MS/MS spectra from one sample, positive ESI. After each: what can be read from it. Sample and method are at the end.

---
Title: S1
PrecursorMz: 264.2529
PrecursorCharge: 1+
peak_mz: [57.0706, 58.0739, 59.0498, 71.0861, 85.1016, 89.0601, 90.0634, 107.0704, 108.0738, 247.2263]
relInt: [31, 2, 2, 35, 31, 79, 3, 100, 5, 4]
annotation: ["C4H9+", null, null, "C5H11+ (C9H23NO3 lost)", "C6H13+ (C8H21NO3 lost)", null, null, "C4H11O3+ (C10H23N lost)", null, "C14H31O3+ (NH3 lost)"]
Assignment: C14H34NO3+; most likely C14H30O3 as [M+NH4]+. No structure assigned. tR 320 s.
Chance of each structure for C14H30O3 [M+NH4]+: 0.24 2-(2-decoxyethoxy)ethanol, CCCCCCCCCCOCCOCCO; 0.08 2-[2-(8-methylnonoxy)ethoxy]ethanol, CC(C)CCCCCCCOCCOCCO; 0.04 2-[2-(7-methylnonoxy)ethoxy]ethanol, CCC(C)CCCCCCOCCOCCO; 0.64 other

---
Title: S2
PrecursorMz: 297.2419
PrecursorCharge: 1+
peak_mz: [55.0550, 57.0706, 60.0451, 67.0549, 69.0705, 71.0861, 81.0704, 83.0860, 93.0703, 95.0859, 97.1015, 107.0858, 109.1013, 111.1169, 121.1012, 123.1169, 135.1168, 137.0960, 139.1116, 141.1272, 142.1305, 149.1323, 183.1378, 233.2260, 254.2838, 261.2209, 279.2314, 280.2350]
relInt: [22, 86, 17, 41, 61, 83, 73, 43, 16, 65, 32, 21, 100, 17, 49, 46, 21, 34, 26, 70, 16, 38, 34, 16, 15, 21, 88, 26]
annotation: ["C4H7+", "C4H9+", null, "C5H7+", "C5H9+", "C5H11+", "C6H9+", "C6H11+", "C7H9+", "C7H11+", "C7H13+", "C8H11+ (C10H22O3 lost)", "C8H13+ (C10H20O3 lost)", "C8H15+ (C10H18O3 lost)", "C9H13+ (C9H20O3 lost)", "C9H15+ (C9H18O3 lost)", "C10H15+ (C8H18O3 lost)", "C9H13O+ (C9H20O2 lost)", "C9H15O+ (C9H18O2 lost)", "C9H17O+ (C9H16O2 lost)", null, "C11H17+ (C7H16O3 lost)", "C11H19O2+ (C7H14O lost)", "C17H29+ (CH2O2 + H2O lost)", null, "C18H29O+ (2 H2O lost)", "C18H31O2+ (H2O lost)", null]
Assignment: The ion is C18H33O3+. tR 319 s.

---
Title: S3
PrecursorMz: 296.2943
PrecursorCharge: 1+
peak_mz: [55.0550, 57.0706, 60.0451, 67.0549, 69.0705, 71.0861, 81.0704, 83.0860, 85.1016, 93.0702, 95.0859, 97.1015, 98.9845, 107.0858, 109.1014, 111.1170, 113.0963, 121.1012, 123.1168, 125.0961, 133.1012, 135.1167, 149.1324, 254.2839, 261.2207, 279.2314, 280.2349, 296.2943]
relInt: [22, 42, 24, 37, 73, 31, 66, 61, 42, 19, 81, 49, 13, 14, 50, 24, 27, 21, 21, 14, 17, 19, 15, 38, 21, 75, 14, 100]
annotation: ["C4H7+", "C4H9+", "C2H6NO+", "C5H7+", "C5H9+", "C5H11+", "C6H9+", "C6H11+", "C6H13+", "C7H9+", "C7H11+", "C7H13+ (C12H25NO lost)", null, "C8H11+ (C11H27NO lost)", "C8H13+ (C11H25NO lost)", "C8H15+ (C11H23NO lost)", "C7H13O+ (C12H25N lost)", "C9H13+ (C10H25NO lost)", "C9H15+ (C10H23NO lost)", "C8H13O+ (C11H25N lost)", "C10H13+ (C9H25NO lost)", "C10H15+ (C9H23NO lost)", "C11H17+ (C8H21NO lost)", "C17H36N+ (C2H2O lost)", null, null, null, "precursor"]
Assignment: The ion is C19H38NO+. tR 315 s.

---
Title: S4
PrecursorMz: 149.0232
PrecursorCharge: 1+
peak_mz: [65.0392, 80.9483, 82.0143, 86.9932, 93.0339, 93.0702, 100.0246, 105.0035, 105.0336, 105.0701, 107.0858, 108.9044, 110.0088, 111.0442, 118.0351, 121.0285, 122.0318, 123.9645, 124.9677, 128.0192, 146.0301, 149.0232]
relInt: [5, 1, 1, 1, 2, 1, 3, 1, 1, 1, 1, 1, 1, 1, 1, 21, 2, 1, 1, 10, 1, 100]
annotation: ["C5H5+ (C3O3 lost)", null, null, null, "C6H5O+ (C2O2 lost)", null, null, null, "C7H5O+ (CO2 lost)", null, null, null, null, null, null, "C7H5O2+ (CO lost)", null, null, null, null, null, "precursor"]
Assignment: The ion is C8H5O3+. tR 312 s.

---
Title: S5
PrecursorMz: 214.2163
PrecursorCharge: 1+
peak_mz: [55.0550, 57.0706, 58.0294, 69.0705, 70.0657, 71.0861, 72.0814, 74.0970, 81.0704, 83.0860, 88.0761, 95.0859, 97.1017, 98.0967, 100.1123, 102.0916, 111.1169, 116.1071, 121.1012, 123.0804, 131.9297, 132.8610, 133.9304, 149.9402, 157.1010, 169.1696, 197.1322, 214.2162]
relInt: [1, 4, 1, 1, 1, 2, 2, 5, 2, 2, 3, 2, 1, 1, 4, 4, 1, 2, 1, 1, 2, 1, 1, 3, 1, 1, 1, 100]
annotation: ["C4H7+ (C9H21NO lost)", "C4H9+ (C9H19NO lost)", "C2H4NO+ (C11H24 lost)", "C5H9+ (C8H19NO lost)", "C4H8N+ (C9H20O lost)", "C5H11+ (C8H17NO lost)", "C4H10N+ (C9H18O lost)", "C4H12N+ (C9H16O lost)", "C6H9+ (C7H19NO lost)", "C6H11+ (C7H17NO lost)", "C4H10NO+ (C9H18 lost)", "C7H11+ (C6H17NO lost)", "C7H13+ (C6H15NO lost)", "C6H12N+ (C7H16O lost)", "C6H14N+ (C7H14O lost)", "C5H12NO+ (C8H16 lost)", "C8H15+ (C5H13NO lost)", "C6H14NO+ (C7H14 lost)", null, null, null, null, null, null, null, null, null, "precursor"]
Assignment: C13H28NO+; most likely C13H27NO as [M+H]+. No structure assigned. tR 321 s.

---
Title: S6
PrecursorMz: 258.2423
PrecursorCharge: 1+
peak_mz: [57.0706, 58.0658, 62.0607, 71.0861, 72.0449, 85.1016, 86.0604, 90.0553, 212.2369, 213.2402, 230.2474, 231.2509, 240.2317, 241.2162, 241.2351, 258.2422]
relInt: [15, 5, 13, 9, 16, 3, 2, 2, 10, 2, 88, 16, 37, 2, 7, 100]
annotation: ["C4H9+", "C3H8N+", "C2H8NO+ (C13H24O lost)", "C5H11+ (C10H21NO2 lost)", "C3H6NO+ (C12H26O lost)", null, null, null, "C14H30N+ (CH2O2 lost)", null, "C14H32NO+ (CO lost)", null, "C15H30NO+ (H2O lost)", null, null, "precursor"]
Assignment: C15H32NO2+; most likely C15H31NO2 as [M+H]+. No structure assigned. Class: Carboxylic acids and derivatives. tR 321 s.
Chance of each structure for C15H31NO2 [M+H]+: 0.20 CCCCCCCCCCCCN(C=O)CCO (in silico); 0.80 other

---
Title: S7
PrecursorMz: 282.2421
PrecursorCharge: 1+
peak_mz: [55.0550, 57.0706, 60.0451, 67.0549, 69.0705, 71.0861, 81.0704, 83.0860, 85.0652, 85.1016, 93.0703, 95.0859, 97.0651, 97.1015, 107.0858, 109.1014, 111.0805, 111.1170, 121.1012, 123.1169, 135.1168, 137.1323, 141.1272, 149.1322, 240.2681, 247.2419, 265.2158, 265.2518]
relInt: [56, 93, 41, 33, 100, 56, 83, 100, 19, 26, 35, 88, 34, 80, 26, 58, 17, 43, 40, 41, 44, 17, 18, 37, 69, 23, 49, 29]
annotation: ["C4H7+", "C4H9+", null, "C5H7+", "C5H9+", "C5H11+", "C6H9+", "C6H11+ (C11H21NO2 lost)", "C5H9O+ (C12H23NO lost)", "C6H13+ (C11H19NO2 lost)", "C7H9+ (C10H23NO2 lost)", "C7H11+ (C10H21NO2 lost)", "C6H9O+ (C11H23NO lost)", "C7H13+ (C10H19NO2 lost)", "C8H11+ (C9H21NO2 lost)", "C8H13+ (C9H19NO2 lost)", "C7H11O+ (C10H21NO lost)", "C8H15+ (C9H17NO2 lost)", "C9H13+ (C8H19NO2 lost)", "C9H15+ (C8H17NO2 lost)", "C10H15+ (C7H17NO2 lost)", "C10H17+ (C7H15NO2 lost)", "C9H17O+ (C8H15NO lost)", "C11H17+ (C6H15NO2 lost)", null, null, "C17H29O2+ (NH3 lost)", null]
Assignment: The ion is C17H32NO2+. tR 318 s.

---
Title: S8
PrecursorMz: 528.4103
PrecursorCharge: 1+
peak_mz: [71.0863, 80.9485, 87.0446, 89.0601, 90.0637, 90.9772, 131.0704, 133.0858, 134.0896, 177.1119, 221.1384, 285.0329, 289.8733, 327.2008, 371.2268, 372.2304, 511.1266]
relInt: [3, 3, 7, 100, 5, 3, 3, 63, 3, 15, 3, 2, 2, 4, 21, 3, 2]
annotation: [null, null, "C4H7O2+", "C4H9O2+", null, null, null, "C6H13O3+", null, "C8H17O4+", null, null, null, null, null, null, null]
Assignment: C26H58NO9+; most likely C26H54O9 as [M+NH4]+. No structure assigned. Class: Organooxygen compounds. tR 313 s.
Chance of each structure for C26H54O9 [M+NH4]+: 0.12 CCCCCCCCCCOCCOCCOCCOCCOCCOCCOCCOCCO; 0.07 CCCCCCC(CCC)OCCOCCOCCOCCOCCOCCOCCOCCO; 0.04 CCCCCCCCC(C)OCCOCCOCCOCCOCCOCCOCCOCCO (in silico); 0.77 other

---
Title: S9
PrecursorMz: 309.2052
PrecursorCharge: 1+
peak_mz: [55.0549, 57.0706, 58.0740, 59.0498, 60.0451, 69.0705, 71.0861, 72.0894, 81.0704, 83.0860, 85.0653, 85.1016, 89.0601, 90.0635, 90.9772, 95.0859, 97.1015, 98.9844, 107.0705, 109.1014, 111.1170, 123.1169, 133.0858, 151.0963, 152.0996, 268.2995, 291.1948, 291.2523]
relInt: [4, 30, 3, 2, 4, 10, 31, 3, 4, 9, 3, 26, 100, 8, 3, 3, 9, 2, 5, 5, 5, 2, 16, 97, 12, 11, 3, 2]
annotation: [null, "C4H9+", null, null, null, "C5H9+", "C5H11+", null, "C6H9+", "C6H11+", null, "C6H13+", null, null, null, null, "C7H13+", null, "C4H11O3+", "C8H13+", "C8H15+ (C10H14O4 lost)", null, null, "C6H15O4+ (C12H14 lost)", null, null, null, null]
Assignment: The ion is C18H29O4+. tR 319 s.

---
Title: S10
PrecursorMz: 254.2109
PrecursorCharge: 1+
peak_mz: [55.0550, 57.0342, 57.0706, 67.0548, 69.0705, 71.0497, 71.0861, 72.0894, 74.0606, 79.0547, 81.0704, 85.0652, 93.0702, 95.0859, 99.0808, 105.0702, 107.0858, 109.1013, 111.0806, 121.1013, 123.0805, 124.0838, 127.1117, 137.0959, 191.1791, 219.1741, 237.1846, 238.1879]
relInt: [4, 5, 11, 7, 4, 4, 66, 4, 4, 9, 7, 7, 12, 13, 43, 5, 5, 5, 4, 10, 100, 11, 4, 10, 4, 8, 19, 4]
annotation: [null, "C3H5O+ (C12H23NO lost)", "C4H9+ (C11H19NO2 lost)", "C5H7+ (C10H21NO2 lost)", "C5H9+ (C10H19NO2 lost)", null, "C5H11+ (C10H17NO2 lost)", null, null, "C6H7+ (C9H21NO2 lost)", "C6H9+ (C9H19NO2 lost)", "C5H9O+ (C10H19NO lost)", "C7H9+ (C8H19NO2 lost)", "C7H11+ (C8H17NO2 lost)", "C6H11O+ (C9H17NO lost)", "C8H9+ (C7H19NO2 lost)", "C8H11+ (C7H17NO2 lost)", "C8H13+ (C7H15NO2 lost)", null, "C9H13+ (C6H15NO2 lost)", "C8H11O+ (C7H17NO lost)", null, null, "C9H13O+ (C6H15NO lost)", "C14H23+ (CH5NO2 lost)", "C15H23O+ (H2O + NH3 lost)", "C15H25O2+ (NH3 lost)", null]
Assignment: The ion is C15H28NO2+. tR 316 s.

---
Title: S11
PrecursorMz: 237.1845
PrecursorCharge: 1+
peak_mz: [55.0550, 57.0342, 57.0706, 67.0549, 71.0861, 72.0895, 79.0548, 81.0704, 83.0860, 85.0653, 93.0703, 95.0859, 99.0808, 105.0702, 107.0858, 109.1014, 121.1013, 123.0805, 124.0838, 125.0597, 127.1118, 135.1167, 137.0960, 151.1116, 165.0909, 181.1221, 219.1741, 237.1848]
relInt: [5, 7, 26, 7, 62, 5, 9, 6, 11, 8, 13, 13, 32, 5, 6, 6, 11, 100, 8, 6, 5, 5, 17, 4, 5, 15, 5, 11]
annotation: ["C4H7+ (C11H18O2 lost)", "C3H5O+ (C12H20O lost)", "C4H9+ (C11H16O2 lost)", "C5H7+ (C10H18O2 lost)", "C5H11+ (C10H14O2 lost)", null, "C6H7+ (C9H18O2 lost)", "C6H9+ (C9H16O2 lost)", "C6H11+ (C9H14O2 lost)", "C5H9O+ (C10H16O lost)", "C7H9+ (C8H16O2 lost)", "C7H11+ (C8H14O2 lost)", "C6H11O+ (C9H14O lost)", "C8H9+ (C7H16O2 lost)", "C8H11+ (C7H14O2 lost)", "C8H13+ (C7H12O2 lost)", "C9H13+ (C6H12O2 lost)", "C8H11O+ (C7H14O lost)", null, "C7H9O2+ (C8H16 lost)", "C8H15O+ (C7H10O lost)", "C10H15+ (C5H10O2 lost)", "C9H13O+ (C6H12O lost)", "C10H15O+ (C5H10O lost)", "C10H13O2+ (C5H12 lost)", "C11H17O2+ (C4H8 lost)", "C15H23O+ (H2O lost)", "precursor"]
Assignment: The ion is C15H25O2+. Co-elutes with S10, which gives this ion as a fragment: possibly formed in the source. tR 316 s.

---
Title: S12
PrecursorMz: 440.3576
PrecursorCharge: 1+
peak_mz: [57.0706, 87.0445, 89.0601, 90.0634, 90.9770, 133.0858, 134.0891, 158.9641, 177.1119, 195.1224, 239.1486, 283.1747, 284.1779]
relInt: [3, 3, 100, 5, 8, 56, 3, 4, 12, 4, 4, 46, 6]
annotation: [null, null, "C4H9O2+", null, null, "C6H13O3+", null, null, "C8H17O4+", null, null, "C12H27O7+ (C10H23N lost)", null]
Assignment: C22H50NO7+; most likely C22H46O7 as [M+NH4]+. No structure assigned. tR 314 s.
Chance of each structure for C22H46O7 [M+NH4]+: 0.42 CCCCCCCCCCOCCOCCOCCOCCOCCOCCO; 0.05 CCCCCCCCC(C)OCCOCCOCCOCCOCCOCCO (in silico); 0.05 CCCCCC(CCC)COCCOCCOCCOCCOCCOCCO; 0.48 other

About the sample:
MS platform: Q Exactive
Study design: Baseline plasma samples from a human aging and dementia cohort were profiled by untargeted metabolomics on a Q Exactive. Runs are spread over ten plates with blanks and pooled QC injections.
Sample: run type: blank
Title: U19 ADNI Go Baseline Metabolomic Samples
Tags: plasma
